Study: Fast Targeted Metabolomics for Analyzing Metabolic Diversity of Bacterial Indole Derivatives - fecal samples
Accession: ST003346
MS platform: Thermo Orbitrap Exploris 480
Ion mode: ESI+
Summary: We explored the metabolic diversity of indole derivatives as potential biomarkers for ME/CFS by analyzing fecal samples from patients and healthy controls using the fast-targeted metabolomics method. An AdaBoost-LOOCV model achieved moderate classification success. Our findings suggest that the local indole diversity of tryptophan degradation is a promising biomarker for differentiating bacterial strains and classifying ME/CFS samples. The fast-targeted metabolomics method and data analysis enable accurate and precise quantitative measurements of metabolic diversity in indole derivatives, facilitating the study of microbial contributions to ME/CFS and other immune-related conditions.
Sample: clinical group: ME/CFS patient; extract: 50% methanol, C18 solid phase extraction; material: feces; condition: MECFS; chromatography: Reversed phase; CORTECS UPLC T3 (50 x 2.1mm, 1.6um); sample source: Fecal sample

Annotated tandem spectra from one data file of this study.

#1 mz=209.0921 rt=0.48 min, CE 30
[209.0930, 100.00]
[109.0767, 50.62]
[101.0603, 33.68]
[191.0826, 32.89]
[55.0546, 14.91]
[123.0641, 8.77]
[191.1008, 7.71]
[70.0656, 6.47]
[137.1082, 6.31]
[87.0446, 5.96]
Ion C10H13N2O3+, likely [M+H]+ of C10H12N2O3; structure open. Estimated probability 0.87.
Annotated peaks: m/z 55.0546 C4H7+ | m/z 70.0656 C4H8N+ | m/z 87.0446 C4H7O2+ | m/z 101.0603 C5H9O2+ | m/z 109.0767 C6H9N2+ | m/z 137.1082 C8H13N2+ (loss of C2O3) | m/z 191.0826 C10H11N2O2+ (loss of H2O) | m/z 209.0930 precursor

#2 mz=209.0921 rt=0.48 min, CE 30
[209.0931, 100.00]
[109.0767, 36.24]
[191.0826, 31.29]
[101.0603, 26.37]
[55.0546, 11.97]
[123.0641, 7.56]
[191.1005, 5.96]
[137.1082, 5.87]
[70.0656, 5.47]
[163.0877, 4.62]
Ion C10H13N2O3+, likely [M+H]+ of C10H12N2O3; structure open. Estimated probability 0.87.
Annotated peaks: m/z 55.0546 C4H7+ | m/z 70.0656 C4H8N+ | m/z 101.0603 C5H9O2+ | m/z 109.0767 C6H9N2+ | m/z 137.1082 C8H13N2+ (loss of C2O3) | m/z 163.0877 C9H11N2O+ (loss of CH2O2) | m/z 191.0826 C10H11N2O2+ (loss of H2O) | m/z 209.0931 precursor

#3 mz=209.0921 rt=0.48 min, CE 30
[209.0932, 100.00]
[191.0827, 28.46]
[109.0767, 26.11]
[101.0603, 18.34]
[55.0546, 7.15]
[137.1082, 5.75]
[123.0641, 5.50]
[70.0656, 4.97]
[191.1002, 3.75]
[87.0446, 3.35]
Ion C10H13N2O3+, likely [M+H]+ of C10H12N2O3; structure open. Estimated probability 0.87.
Annotated peaks: m/z 55.0546 C4H7+ | m/z 70.0656 C4H8N+ | m/z 87.0446 C4H7O2+ | m/z 101.0603 C5H9O2+ | m/z 109.0767 C6H9N2+ | m/z 137.1082 C8H13N2+ (loss of C2O3) | m/z 191.0827 C10H11N2O2+ (loss of H2O) | m/z 209.0932 precursor

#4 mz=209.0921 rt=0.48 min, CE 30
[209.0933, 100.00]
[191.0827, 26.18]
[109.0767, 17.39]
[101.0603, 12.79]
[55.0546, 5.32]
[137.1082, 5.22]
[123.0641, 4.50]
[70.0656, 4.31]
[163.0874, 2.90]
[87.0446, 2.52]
Ion C10H13N2O3+, likely [M+H]+ of C10H12N2O3; structure open. Estimated probability 0.87.
Annotated peaks: m/z 55.0546 C4H7+ | m/z 70.0656 C4H8N+ | m/z 87.0446 C4H7O2+ | m/z 101.0603 C5H9O2+ | m/z 109.0767 C6H9N2+ | m/z 137.1082 C8H13N2+ (loss of C2O3) | m/z 163.0874 C9H11N2O+ (loss of CH2O2) | m/z 191.0827 C10H11N2O2+ (loss of H2O) | m/z 209.0933 precursor

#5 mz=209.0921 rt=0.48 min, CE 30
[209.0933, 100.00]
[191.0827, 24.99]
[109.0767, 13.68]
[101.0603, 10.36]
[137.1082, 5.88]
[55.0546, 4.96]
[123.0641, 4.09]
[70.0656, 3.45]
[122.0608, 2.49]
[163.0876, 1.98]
Ion C10H13N2O3+, likely [M+H]+ of C10H12N2O3; structure open. Estimated probability 0.87.
Annotated peaks: m/z 55.0546 C4H7+ | m/z 70.0656 C4H8N+ | m/z 101.0603 C5H9O2+ | m/z 109.0767 C6H9N2+ | m/z 122.0608 C7H8NO+ (loss of C3H5NO2) | m/z 137.1082 C8H13N2+ (loss of C2O3) | m/z 163.0876 C9H11N2O+ (loss of CH2O2) | m/z 191.0827 C10H11N2O2+ (loss of H2O) | m/z 209.0933 precursor

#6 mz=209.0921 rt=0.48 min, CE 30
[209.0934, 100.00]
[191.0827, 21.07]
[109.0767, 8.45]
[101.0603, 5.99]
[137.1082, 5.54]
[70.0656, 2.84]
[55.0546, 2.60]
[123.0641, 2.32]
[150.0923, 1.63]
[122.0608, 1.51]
Ion C10H13N2O3+, likely [M+H]+ of C10H12N2O3; structure open. Estimated probability 0.87.
Annotated peaks: m/z 55.0546 C4H7+ | m/z 70.0656 C4H8N+ | m/z 101.0603 C5H9O2+ | m/z 109.0767 C6H9N2+ | m/z 122.0608 C7H8NO+ (loss of C3H5NO2) | m/z 137.1082 C8H13N2+ (loss of C2O3) | m/z 150.0923 C9H12NO+ (loss of CHNO2) | m/z 191.0827 C10H11N2O2+ (loss of H2O) | m/z 209.0934 precursor

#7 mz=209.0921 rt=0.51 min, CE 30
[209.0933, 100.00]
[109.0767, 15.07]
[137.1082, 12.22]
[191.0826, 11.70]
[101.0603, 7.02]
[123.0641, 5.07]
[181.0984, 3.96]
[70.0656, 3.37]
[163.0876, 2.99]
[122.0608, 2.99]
Ion C10H13N2O3+, likely [M+H]+ of C10H12N2O3; structure open. Estimated probability 0.84.
Annotated peaks: m/z 70.0656 C4H8N+ | m/z 101.0603 C5H9O2+ | m/z 109.0767 C6H9N2+ | m/z 122.0608 C7H8NO+ (loss of C3H5NO2) | m/z 137.1082 C8H13N2+ (loss of C2O3) | m/z 163.0876 C9H11N2O+ (loss of CH2O2) | m/z 181.0984 C9H13N2O2+ (loss of CO) | m/z 191.0826 C10H11N2O2+ (loss of H2O) | m/z 209.0933 precursor

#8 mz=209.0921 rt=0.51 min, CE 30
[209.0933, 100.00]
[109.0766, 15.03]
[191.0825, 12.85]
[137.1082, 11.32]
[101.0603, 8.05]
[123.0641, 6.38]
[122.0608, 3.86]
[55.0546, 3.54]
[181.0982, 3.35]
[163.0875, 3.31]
Ion C10H13N2O3+, likely [M+H]+ of C10H12N2O3; structure open. Estimated probability 0.84.
Annotated peaks: m/z 55.0546 C4H7+ | m/z 101.0603 C5H9O2+ | m/z 109.0766 C6H9N2+ | m/z 122.0608 C7H8NO+ (loss of C3H5NO2) | m/z 137.1082 C8H13N2+ (loss of C2O3) | m/z 163.0875 C9H11N2O+ (loss of CH2O2) | m/z 181.0982 C9H13N2O2+ (loss of CO) | m/z 191.0825 C10H11N2O2+ (loss of H2O) | m/z 209.0933 precursor

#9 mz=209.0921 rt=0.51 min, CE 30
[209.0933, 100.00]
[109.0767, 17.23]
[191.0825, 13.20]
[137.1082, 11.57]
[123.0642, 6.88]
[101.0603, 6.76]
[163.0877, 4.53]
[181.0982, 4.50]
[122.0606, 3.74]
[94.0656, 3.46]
Ion C10H13N2O3+, likely [M+H]+ of C10H12N2O3; structure open. Estimated probability 0.84.
Annotated peaks: m/z 94.0656 C6H8N+ | m/z 101.0603 C5H9O2+ | m/z 109.0767 C6H9N2+ | m/z 122.0606 C7H8NO+ (loss of C3H5NO2) | m/z 137.1082 C8H13N2+ (loss of C2O3) | m/z 163.0877 C9H11N2O+ (loss of CH2O2) | m/z 181.0982 C9H13N2O2+ (loss of CO) | m/z 191.0825 C10H11N2O2+ (loss of H2O) | m/z 209.0933 precursor

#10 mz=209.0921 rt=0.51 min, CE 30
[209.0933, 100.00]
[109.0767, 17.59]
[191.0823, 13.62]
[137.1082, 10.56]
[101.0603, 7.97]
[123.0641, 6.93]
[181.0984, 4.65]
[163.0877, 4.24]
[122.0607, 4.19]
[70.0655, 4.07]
Ion C10H13N2O3+, likely [M+H]+ of C10H12N2O3; structure open. Estimated probability 0.84.
Annotated peaks: m/z 70.0655 C4H8N+ | m/z 101.0603 C5H9O2+ | m/z 109.0767 C6H9N2+ | m/z 122.0607 C7H8NO+ (loss of C3H5NO2) | m/z 137.1082 C8H13N2+ (loss of C2O3) | m/z 163.0877 C9H11N2O+ (loss of CH2O2) | m/z 181.0984 C9H13N2O2+ (loss of CO) | m/z 191.0823 C10H11N2O2+ (loss of H2O) | m/z 209.0933 precursor

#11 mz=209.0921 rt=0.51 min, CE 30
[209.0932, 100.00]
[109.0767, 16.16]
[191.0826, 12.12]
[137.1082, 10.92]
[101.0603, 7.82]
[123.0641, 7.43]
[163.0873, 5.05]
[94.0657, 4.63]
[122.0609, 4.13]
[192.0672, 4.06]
Ion C10H13N2O3+, likely [M+H]+ of C10H12N2O3; structure open. Estimated probability 0.84.
Annotated peaks: m/z 94.0657 C6H8N+ | m/z 101.0603 C5H9O2+ | m/z 109.0767 C6H9N2+ | m/z 122.0609 C7H8NO+ (loss of C3H5NO2) | m/z 137.1082 C8H13N2+ (loss of C2O3) | m/z 163.0873 C9H11N2O+ (loss of CH2O2) | m/z 191.0826 C10H11N2O2+ (loss of H2O) | m/z 192.0672 C10H10NO3+ (loss of NH3) | m/z 209.0932 precursor

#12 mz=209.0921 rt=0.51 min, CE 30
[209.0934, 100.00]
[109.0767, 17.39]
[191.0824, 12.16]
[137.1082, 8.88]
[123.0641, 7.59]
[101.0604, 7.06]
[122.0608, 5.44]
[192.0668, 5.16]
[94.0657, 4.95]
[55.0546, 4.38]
Ion C10H13N2O3+, likely [M+H]+ of C10H12N2O3; structure open. Estimated probability 0.83.
Annotated peaks: m/z 55.0546 C4H7+ | m/z 94.0657 C6H8N+ | m/z 101.0604 C5H9O2+ | m/z 109.0767 C6H9N2+ | m/z 122.0608 C7H8NO+ (loss of C3H5NO2) | m/z 137.1082 C8H13N2+ (loss of C2O3) | m/z 191.0824 C10H11N2O2+ (loss of H2O) | m/z 192.0668 C10H10NO3+ (loss of NH3) | m/z 209.0934 precursor

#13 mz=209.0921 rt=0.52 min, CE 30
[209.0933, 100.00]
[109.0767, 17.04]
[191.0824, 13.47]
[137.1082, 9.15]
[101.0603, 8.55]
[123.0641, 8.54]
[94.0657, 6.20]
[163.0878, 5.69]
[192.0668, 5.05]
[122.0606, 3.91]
Ion C10H13N2O3+, likely [M+H]+ of C10H12N2O3; structure open. Estimated probability 0.82.
Annotated peaks: m/z 94.0657 C6H8N+ | m/z 101.0603 C5H9O2+ | m/z 109.0767 C6H9N2+ | m/z 122.0606 C7H8NO+ (loss of C3H5NO2) | m/z 137.1082 C8H13N2+ (loss of C2O3) | m/z 163.0878 C9H11N2O+ (loss of CH2O2) | m/z 191.0824 C10H11N2O2+ (loss of H2O) | m/z 192.0668 C10H10NO3+ (loss of NH3) | m/z 209.0933 precursor

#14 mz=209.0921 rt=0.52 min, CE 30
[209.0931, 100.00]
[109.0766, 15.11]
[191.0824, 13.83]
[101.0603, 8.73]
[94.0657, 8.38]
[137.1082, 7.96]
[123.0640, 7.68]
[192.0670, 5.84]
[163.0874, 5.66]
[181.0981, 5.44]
Ion C10H13N2O3+, likely [M+H]+ of C10H12N2O3; structure open. Estimated probability 0.82.
Annotated peaks: m/z 94.0657 C6H8N+ | m/z 101.0603 C5H9O2+ | m/z 109.0766 C6H9N2+ | m/z 137.1082 C8H13N2+ (loss of C2O3) | m/z 163.0874 C9H11N2O+ (loss of CH2O2) | m/z 181.0981 C9H13N2O2+ (loss of CO) | m/z 191.0824 C10H11N2O2+ (loss of H2O) | m/z 192.0670 C10H10NO3+ (loss of NH3) | m/z 209.0931 precursor

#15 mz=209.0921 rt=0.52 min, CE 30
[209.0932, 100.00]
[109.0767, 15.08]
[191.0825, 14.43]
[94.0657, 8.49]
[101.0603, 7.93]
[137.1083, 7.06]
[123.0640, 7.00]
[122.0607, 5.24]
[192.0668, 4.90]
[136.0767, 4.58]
Ion C10H13N2O3+, likely [M+H]+ of C10H12N2O3; structure open. Estimated probability 0.81.
Annotated peaks: m/z 94.0657 C6H8N+ | m/z 101.0603 C5H9O2+ | m/z 109.0767 C6H9N2+ | m/z 122.0607 C7H8NO+ (loss of C3H5NO2) | m/z 136.0767 C8H10NO+ (loss of C2H3NO2) | m/z 137.1083 C8H13N2+ (loss of C2O3) | m/z 191.0825 C10H11N2O2+ (loss of H2O) | m/z 192.0668 C10H10NO3+ (loss of NH3) | m/z 209.0932 precursor

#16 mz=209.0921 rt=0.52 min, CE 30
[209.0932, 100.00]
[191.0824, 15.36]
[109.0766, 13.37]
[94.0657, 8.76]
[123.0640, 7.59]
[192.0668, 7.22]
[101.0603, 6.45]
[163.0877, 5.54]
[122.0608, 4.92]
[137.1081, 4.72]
Ion C10H13N2O3+, likely [M+H]+ of C10H12N2O3; structure open. Estimated probability 0.79.
Annotated peaks: m/z 94.0657 C6H8N+ | m/z 101.0603 C5H9O2+ | m/z 109.0766 C6H9N2+ | m/z 122.0608 C7H8NO+ (loss of C3H5NO2) | m/z 137.1081 C8H13N2+ (loss of C2O3) | m/z 163.0877 C9H11N2O+ (loss of CH2O2) | m/z 191.0824 C10H11N2O2+ (loss of H2O) | m/z 192.0668 C10H10NO3+ (loss of NH3) | m/z 209.0932 precursor

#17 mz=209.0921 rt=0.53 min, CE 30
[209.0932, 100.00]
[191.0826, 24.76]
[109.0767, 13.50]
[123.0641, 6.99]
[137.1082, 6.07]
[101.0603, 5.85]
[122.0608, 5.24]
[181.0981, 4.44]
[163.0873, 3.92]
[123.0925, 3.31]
Ion C10H13N2O3+, likely [M+H]+ of C10H12N2O3; structure open. Estimated probability 0.76.
Annotated peaks: m/z 101.0603 C5H9O2+ | m/z 109.0767 C6H9N2+ | m/z 122.0608 C7H8NO+ (loss of C3H5NO2) | m/z 123.0925 C7H11N2+ (loss of C3H2O3) | m/z 137.1082 C8H13N2+ (loss of C2O3) | m/z 163.0873 C9H11N2O+ (loss of CH2O2) | m/z 181.0981 C9H13N2O2+ (loss of CO) | m/z 191.0826 C10H11N2O2+ (loss of H2O) | m/z 209.0932 precursor

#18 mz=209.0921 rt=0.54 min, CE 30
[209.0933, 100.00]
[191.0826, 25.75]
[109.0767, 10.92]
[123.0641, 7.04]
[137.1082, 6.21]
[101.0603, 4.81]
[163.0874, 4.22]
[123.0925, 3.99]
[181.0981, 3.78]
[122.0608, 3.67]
Ion C10H13N2O3+, likely [M+H]+ of C10H12N2O3; structure open. Estimated probability 0.86.
Annotated peaks: m/z 101.0603 C5H9O2+ | m/z 109.0767 C6H9N2+ | m/z 122.0608 C7H8NO+ (loss of C3H5NO2) | m/z 123.0925 C7H11N2+ (loss of C3H2O3) | m/z 137.1082 C8H13N2+ (loss of C2O3) | m/z 163.0874 C9H11N2O+ (loss of CH2O2) | m/z 181.0981 C9H13N2O2+ (loss of CO) | m/z 191.0826 C10H11N2O2+ (loss of H2O) | m/z 209.0933 precursor

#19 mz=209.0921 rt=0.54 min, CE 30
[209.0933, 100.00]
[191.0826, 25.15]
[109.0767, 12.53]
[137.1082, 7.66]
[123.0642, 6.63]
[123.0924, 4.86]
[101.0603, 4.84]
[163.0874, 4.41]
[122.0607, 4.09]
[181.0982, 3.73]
Ion C10H13N2O3+, likely [M+H]+ of C10H12N2O3; structure open. Estimated probability 0.87.
Annotated peaks: m/z 101.0603 C5H9O2+ | m/z 109.0767 C6H9N2+ | m/z 122.0607 C7H8NO+ (loss of C3H5NO2) | m/z 123.0924 C7H11N2+ (loss of C3H2O3) | m/z 137.1082 C8H13N2+ (loss of C2O3) | m/z 163.0874 C9H11N2O+ (loss of CH2O2) | m/z 181.0982 C9H13N2O2+ (loss of CO) | m/z 191.0826 C10H11N2O2+ (loss of H2O) | m/z 209.0933 precursor

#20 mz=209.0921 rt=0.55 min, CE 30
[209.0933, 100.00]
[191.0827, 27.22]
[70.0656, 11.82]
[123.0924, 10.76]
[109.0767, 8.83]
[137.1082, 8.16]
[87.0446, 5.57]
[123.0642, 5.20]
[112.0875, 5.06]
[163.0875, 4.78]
Ion C10H13N2O3+, likely [M+H]+ of C10H12N2O3; structure open. Estimated probability 0.87.
Annotated peaks: m/z 70.0656 C4H8N+ | m/z 87.0446 C4H7O2+ | m/z 109.0767 C6H9N2+ | m/z 123.0924 C7H11N2+ (loss of C3H2O3) | m/z 137.1082 C8H13N2+ (loss of C2O3) | m/z 163.0875 C9H11N2O+ (loss of CH2O2) | m/z 191.0827 C10H11N2O2+ (loss of H2O) | m/z 209.0933 precursor

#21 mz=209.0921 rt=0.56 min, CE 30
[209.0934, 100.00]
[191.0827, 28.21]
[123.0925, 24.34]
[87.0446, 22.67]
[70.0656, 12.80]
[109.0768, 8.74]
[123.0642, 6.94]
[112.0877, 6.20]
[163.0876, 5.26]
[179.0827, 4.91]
Ion C10H13N2O3+, likely [M+H]+ of C10H12N2O3; structure open. Estimated probability 0.80.
Annotated peaks: m/z 70.0656 C4H8N+ | m/z 87.0446 C4H7O2+ | m/z 109.0768 C6H9N2+ | m/z 123.0925 C7H11N2+ (loss of C3H2O3) | m/z 163.0876 C9H11N2O+ (loss of CH2O2) | m/z 179.0827 C9H11N2O2+ (loss of CH2O) | m/z 191.0827 C10H11N2O2+ (loss of H2O) | m/z 209.0934 precursor

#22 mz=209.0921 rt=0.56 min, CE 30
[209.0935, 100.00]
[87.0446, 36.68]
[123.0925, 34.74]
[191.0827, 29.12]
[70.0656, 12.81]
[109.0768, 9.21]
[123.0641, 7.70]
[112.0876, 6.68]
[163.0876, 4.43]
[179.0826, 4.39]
Ion C10H13N2O3+, likely [M+H]+ of C10H12N2O3; structure open. Estimated probability 0.87.
Annotated peaks: m/z 70.0656 C4H8N+ | m/z 87.0446 C4H7O2+ | m/z 109.0768 C6H9N2+ | m/z 123.0925 C7H11N2+ (loss of C3H2O3) | m/z 163.0876 C9H11N2O+ (loss of CH2O2) | m/z 179.0826 C9H11N2O2+ (loss of CH2O) | m/z 191.0827 C10H11N2O2+ (loss of H2O) | m/z 209.0935 precursor

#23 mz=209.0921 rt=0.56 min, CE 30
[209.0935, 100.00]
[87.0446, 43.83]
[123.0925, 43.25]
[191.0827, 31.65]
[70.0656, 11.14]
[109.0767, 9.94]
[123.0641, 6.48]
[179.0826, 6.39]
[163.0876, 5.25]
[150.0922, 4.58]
The ion is C10H13N2O3+. Estimated probability 0.91.
Annotated peaks: m/z 70.0656 C4H8N+ | m/z 87.0446 C4H7O2+ | m/z 109.0767 C6H9N2+ | m/z 123.0925 C7H11N2+ (loss of C3H2O3) | m/z 150.0922 C9H12NO+ (loss of CHNO2) | m/z 163.0876 C9H11N2O+ (loss of CH2O2) | m/z 179.0826 C9H11N2O2+ (loss of CH2O) | m/z 191.0827 C10H11N2O2+ (loss of H2O) | m/z 209.0935 precursor

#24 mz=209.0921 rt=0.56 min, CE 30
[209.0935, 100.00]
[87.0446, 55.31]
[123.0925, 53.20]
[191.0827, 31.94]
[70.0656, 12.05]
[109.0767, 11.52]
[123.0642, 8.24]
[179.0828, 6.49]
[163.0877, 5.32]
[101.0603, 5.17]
Ion C10H13N2O3+, likely [M+H]+ of C10H12N2O3; structure open. Estimated probability 0.81.
Annotated peaks: m/z 70.0656 C4H8N+ | m/z 87.0446 C4H7O2+ | m/z 101.0603 C5H9O2+ | m/z 109.0767 C6H9N2+ | m/z 123.0925 C7H11N2+ (loss of C3H2O3) | m/z 163.0877 C9H11N2O+ (loss of CH2O2) | m/z 179.0828 C9H11N2O2+ (loss of CH2O) | m/z 191.0827 C10H11N2O2+ (loss of H2O) | m/z 209.0935 precursor

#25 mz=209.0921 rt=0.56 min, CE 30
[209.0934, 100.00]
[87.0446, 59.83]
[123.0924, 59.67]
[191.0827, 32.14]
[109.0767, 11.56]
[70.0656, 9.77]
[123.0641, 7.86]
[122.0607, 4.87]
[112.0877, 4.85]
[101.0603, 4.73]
The ion is C10H13N2O3+. Estimated probability 0.91.
Annotated peaks: m/z 70.0656 C4H8N+ | m/z 87.0446 C4H7O2+ | m/z 101.0603 C5H9O2+ | m/z 109.0767 C6H9N2+ | m/z 122.0607 C7H8NO+ (loss of C3H5NO2) | m/z 123.0924 C7H11N2+ (loss of C3H2O3) | m/z 191.0827 C10H11N2O2+ (loss of H2O) | m/z 209.0934 precursor

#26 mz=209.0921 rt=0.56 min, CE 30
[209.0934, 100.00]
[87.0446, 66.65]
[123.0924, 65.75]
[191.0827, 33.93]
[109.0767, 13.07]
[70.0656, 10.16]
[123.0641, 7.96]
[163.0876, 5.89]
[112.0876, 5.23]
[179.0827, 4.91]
Ion C10H13N2O3+, likely [M+H]+ of C10H12N2O3; structure open. Estimated probability 0.82.
Annotated peaks: m/z 70.0656 C4H8N+ | m/z 87.0446 C4H7O2+ | m/z 109.0767 C6H9N2+ | m/z 123.0924 C7H11N2+ (loss of C3H2O3) | m/z 163.0876 C9H11N2O+ (loss of CH2O2) | m/z 179.0827 C9H11N2O2+ (loss of CH2O) | m/z 191.0827 C10H11N2O2+ (loss of H2O) | m/z 209.0934 precursor

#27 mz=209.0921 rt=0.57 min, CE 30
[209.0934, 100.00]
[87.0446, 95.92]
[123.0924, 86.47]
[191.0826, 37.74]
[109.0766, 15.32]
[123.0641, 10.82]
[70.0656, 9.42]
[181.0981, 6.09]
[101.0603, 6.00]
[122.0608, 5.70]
Ion C10H13N2O3+, likely [M+H]+ of C10H12N2O3; structure open. Estimated probability 0.82.
Annotated peaks: m/z 70.0656 C4H8N+ | m/z 87.0446 C4H7O2+ | m/z 101.0603 C5H9O2+ | m/z 109.0766 C6H9N2+ | m/z 122.0608 C7H8NO+ (loss of C3H5NO2) | m/z 123.0924 C7H11N2+ (loss of C3H2O3) | m/z 181.0981 C9H13N2O2+ (loss of CO) | m/z 191.0826 C10H11N2O2+ (loss of H2O) | m/z 209.0934 precursor

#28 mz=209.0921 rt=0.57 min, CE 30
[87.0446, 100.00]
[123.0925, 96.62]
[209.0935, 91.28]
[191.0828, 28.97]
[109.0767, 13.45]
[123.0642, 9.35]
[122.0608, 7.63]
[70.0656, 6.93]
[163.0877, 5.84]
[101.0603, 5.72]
Ion C10H13N2O3+, likely [M+H]+ of C10H12N2O3; structure open. Estimated probability 0.73.
Annotated peaks: m/z 70.0656 C4H8N+ | m/z 87.0446 C4H7O2+ | m/z 101.0603 C5H9O2+ | m/z 109.0767 C6H9N2+ | m/z 122.0608 C7H8NO+ (loss of C3H5NO2) | m/z 123.0925 C7H11N2+ (loss of C3H2O3) | m/z 163.0877 C9H11N2O+ (loss of CH2O2) | m/z 191.0828 C10H11N2O2+ (loss of H2O) | m/z 209.0935 precursor

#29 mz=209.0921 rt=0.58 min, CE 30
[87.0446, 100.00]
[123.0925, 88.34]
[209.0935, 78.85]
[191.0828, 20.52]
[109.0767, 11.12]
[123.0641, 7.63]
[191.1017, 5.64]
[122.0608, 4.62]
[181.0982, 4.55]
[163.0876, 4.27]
Ion C10H13N2O3+, likely [M+H]+ of C10H12N2O3; structure open. Estimated probability 0.74.
Annotated peaks: m/z 87.0446 C4H7O2+ | m/z 109.0767 C6H9N2+ | m/z 122.0608 C7H8NO+ (loss of C3H5NO2) | m/z 123.0925 C7H11N2+ (loss of C3H2O3) | m/z 163.0876 C9H11N2O+ (loss of CH2O2) | m/z 181.0982 C9H13N2O2+ (loss of CO) | m/z 191.0828 C10H11N2O2+ (loss of H2O) | m/z 209.0935 precursor

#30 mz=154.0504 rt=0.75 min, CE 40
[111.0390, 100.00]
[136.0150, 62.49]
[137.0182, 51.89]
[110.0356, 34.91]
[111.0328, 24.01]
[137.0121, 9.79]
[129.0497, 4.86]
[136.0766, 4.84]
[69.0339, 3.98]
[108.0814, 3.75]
Not annotated.

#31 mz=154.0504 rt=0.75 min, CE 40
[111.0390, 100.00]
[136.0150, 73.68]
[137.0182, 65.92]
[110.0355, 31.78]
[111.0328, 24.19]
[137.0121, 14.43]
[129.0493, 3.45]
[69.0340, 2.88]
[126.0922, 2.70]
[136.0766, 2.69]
Unassigned.

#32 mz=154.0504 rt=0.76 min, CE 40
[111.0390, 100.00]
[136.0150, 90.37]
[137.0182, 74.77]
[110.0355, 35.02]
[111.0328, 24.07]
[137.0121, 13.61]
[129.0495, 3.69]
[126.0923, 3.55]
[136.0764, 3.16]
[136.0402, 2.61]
Unknown.

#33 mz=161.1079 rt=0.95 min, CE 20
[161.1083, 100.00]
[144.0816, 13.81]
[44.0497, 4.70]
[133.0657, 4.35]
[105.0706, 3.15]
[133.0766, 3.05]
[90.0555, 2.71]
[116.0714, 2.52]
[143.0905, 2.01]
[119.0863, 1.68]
Ion C10H13N2+, likely [M+H]+ of C10H12N2; structure open. Estimated probability 0.93.
Annotated peaks: m/z 44.0497 C2H6N+ | m/z 105.0706 C8H9+ (loss of C2H4N2) | m/z 119.0863 C9H11+ (loss of CH2N2) | m/z 133.0766 C8H9N2+ (loss of C2H4) | m/z 144.0816 C10H10N+ (loss of NH3) | m/z 161.1083 precursor
Ranked candidates for C10H12N2 [M+H]+: 22% Tryptamine, NCCc1c[nH]c2ccccc12 | 5% tolazoline, c1ccc(CC2=NCCN2)cc1 | 73% none of these

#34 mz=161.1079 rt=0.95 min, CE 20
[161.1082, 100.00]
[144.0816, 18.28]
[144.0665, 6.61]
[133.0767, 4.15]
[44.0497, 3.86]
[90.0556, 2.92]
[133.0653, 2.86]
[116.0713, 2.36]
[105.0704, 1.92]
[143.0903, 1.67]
Ion C10H13N2+, likely [M+H]+ of C10H12N2; structure open. Estimated probability 0.91.
Annotated peaks: m/z 44.0497 C2H6N+ | m/z 105.0704 C8H9+ (loss of C2H4N2) | m/z 133.0767 C8H9N2+ (loss of C2H4) | m/z 144.0816 C10H10N+ (loss of NH3) | m/z 161.1082 precursor
Ranked candidates for C10H12N2 [M+H]+: 39% Tryptamine, NCCc1c[nH]c2ccccc12 | 61% none of these

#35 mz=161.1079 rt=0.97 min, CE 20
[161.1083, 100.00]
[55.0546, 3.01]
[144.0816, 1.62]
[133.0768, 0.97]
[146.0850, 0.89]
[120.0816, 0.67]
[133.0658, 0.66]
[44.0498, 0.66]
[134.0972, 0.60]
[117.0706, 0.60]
Ion C10H13N2+, likely [M+H]+ of C10H12N2; structure open. Estimated probability 0.89.
Annotated peaks: m/z 44.0498 C2H6N+ | m/z 55.0546 C4H7+ | m/z 117.0706 C9H9+ (loss of CH4N2) | m/z 120.0816 C8H10N+ (loss of C2H3N) | m/z 133.0768 C8H9N2+ (loss of C2H4) | m/z 134.0972 C9H12N+ (loss of HCN) | m/z 144.0816 C10H10N+ (loss of NH3) | m/z 146.0850 C9H10N2+• | m/z 161.1083 precursor

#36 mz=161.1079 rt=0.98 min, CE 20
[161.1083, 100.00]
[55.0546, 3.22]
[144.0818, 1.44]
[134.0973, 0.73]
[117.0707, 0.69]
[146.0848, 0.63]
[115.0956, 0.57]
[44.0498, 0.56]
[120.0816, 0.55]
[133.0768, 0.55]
Ion C10H13N2+, likely [M+H]+ of C10H12N2; structure open. Estimated probability 0.88.
Annotated peaks: m/z 44.0498 C2H6N+ | m/z 55.0546 C4H7+ | m/z 117.0707 C9H9+ (loss of CH4N2) | m/z 120.0816 C8H10N+ (loss of C2H3N) | m/z 133.0768 C8H9N2+ (loss of C2H4) | m/z 134.0973 C9H12N+ (loss of HCN) | m/z 144.0818 C10H10N+ (loss of NH3) | m/z 146.0848 C9H10N2+• | m/z 161.1083 precursor

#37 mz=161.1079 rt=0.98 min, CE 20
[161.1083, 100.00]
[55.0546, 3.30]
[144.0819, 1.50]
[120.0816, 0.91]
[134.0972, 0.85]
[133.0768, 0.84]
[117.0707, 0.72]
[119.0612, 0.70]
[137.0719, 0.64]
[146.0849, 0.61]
Ion C10H13N2+, likely [M+H]+ of C10H12N2; structure open. Estimated probability 0.86.
Annotated peaks: m/z 55.0546 C4H7+ | m/z 117.0707 C9H9+ (loss of CH4N2) | m/z 119.0612 C7H7N2+ (loss of C3H6) | m/z 120.0816 C8H10N+ (loss of C2H3N) | m/z 133.0768 C8H9N2+ (loss of C2H4) | m/z 134.0972 C9H12N+ (loss of HCN) | m/z 144.0819 C10H10N+ (loss of NH3) | m/z 146.0849 C9H10N2+• | m/z 161.1083 precursor

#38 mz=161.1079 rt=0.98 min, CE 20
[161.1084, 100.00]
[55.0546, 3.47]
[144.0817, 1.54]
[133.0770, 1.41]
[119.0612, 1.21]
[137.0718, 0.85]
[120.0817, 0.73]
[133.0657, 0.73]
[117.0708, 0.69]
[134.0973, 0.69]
Ion C10H13N2+, likely [M+H]+ of C10H12N2; structure open. Estimated probability 0.86.
Annotated peaks: m/z 55.0546 C4H7+ | m/z 117.0708 C9H9+ (loss of CH4N2) | m/z 119.0612 C7H7N2+ (loss of C3H6) | m/z 120.0817 C8H10N+ (loss of C2H3N) | m/z 133.0770 C8H9N2+ (loss of C2H4) | m/z 134.0973 C9H12N+ (loss of HCN) | m/z 144.0817 C10H10N+ (loss of NH3) | m/z 161.1084 precursor
